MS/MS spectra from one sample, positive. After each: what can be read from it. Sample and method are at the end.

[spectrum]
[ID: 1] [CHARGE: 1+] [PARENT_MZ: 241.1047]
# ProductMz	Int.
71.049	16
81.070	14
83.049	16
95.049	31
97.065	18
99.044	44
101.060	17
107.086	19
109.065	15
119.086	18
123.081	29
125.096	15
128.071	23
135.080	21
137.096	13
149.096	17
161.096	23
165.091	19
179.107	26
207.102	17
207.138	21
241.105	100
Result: Ion C10H18NaO5+, likely [M+Na]+ of C10H18O5; structure open. This ion alone may not settle the call. tR 159 s.

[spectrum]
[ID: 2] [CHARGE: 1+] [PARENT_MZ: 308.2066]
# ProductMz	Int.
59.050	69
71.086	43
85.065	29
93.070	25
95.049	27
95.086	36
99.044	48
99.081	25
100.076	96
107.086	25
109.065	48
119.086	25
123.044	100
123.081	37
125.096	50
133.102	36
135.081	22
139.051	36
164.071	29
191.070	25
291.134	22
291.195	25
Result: Ion formula C14H30NO6+; adduct and structure open. tR 174 s.

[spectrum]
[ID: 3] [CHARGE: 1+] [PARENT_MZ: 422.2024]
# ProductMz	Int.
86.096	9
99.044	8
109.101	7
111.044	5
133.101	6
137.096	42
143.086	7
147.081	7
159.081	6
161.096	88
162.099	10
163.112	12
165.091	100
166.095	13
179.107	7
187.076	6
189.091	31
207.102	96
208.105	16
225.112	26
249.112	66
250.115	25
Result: Peaks explained: 225.112 C12H17O4+, 207.102 C12H15O3+, 189.091 C12H13O2+, 165.091 C10H13O2+, 161.096 C11H13O+, 137.096 C9H13O+. Ion C18H32NO10+, likely [M+NH4]+ of C18H28O10; structure open. tR 168 s.

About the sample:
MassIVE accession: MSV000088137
